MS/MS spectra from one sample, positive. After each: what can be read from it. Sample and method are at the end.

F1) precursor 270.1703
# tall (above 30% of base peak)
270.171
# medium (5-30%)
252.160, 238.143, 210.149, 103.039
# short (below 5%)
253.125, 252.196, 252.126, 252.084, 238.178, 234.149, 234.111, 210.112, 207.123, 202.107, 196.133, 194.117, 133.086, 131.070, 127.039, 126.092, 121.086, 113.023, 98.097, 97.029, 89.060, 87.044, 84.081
Ion formula C14H24NO4+; adduct and structure open. Eluted at 41 s.
Peak assignments: 270.171 precursor; 252.160 C14H22NO3+ (H2O lost); 238.143 C13H20NO3+ (CH4O lost); 234.149 C14H20NO2+ (2 H2O lost); 210.149 C12H20NO2+ (C2H4O2 lost); 202.107 C9H16NO4+ (C5H8 lost); 196.133 C11H18NO2+ (C3H6O2 lost); 131.070 C6H11O3+; 127.039 C6H7O3+; 126.092 C7H12NO+; 113.023 C5H5O3+; 103.039 C4H7O3+; 98.097 C6H12N+; 97.029 C5H5O2+; 87.044 C4H7O2+; 84.081 C5H10N+

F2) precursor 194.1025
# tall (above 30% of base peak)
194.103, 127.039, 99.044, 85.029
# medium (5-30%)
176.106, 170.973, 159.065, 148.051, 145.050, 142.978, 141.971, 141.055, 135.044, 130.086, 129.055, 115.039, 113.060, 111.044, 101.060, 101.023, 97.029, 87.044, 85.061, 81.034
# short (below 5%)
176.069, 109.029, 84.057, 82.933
Ion C7H16NO5+, likely [M+NH4]+ of C7H12O5; structure open. Eluted at 56 s.
Peak assignments: 194.103 precursor; 159.065 C7H11O4+ (H2O + NH3 lost); 145.050 C6H9O4+ (CH7NO lost); 141.055 C7H9O3+ (2 H2O + NH3 lost); 129.055 C6H9O3+ (CH7NO2 lost); 127.039 C6H7O3+ (CH9NO2 lost); 115.039 C5H7O3+ (C2H9NO2 lost); 113.060 C6H9O2+ (CH7NO3 lost); 111.044 C6H7O2+ (CH9NO3 lost); 109.029 C6H5O2+ (CH11NO3 lost); 101.060 C5H9O2+ (C2H7NO3 lost); 101.023 C4H5O3+ (C3H11NO2 lost); 99.044 C5H7O2+ (C2H9NO3 lost); 97.029 C5H5O2+ (C2H11NO3 lost); 87.044 C4H7O2+; 85.029 C4H5O2+; 81.034 C5H5O+

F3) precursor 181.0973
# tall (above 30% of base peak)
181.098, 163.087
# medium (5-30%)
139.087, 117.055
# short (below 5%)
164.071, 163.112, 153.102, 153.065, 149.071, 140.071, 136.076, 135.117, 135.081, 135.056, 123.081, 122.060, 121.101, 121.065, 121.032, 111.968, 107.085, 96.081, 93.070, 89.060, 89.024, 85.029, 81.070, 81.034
Ion formula C9H13N2O2+; adduct and structure open. Eluted at 64 s.
Peak assignments: 181.098 precursor; 164.071 C9H10NO2+ (NH3 lost); 163.087 C9H11N2O+ (H2O lost); 153.102 C8H13N2O+ (CO lost); 140.071 C7H10NO2+ (C2H3N lost); 139.087 C7H11N2O+ (C2H2O lost); 136.076 C8H10NO+ (CH3NO lost); 107.085 C8H11+ (CH2N2O2 lost); 96.081 C6H10N+ (C3H3NO2 lost); 85.029 C4H5O2+ (C5H8N2 lost)

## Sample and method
Source given for the study: Ocean Environmental Samples
Acquired on: Q Exactive
Method: Q Exactive
Title: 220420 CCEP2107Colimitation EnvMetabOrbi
Tags: Ocean
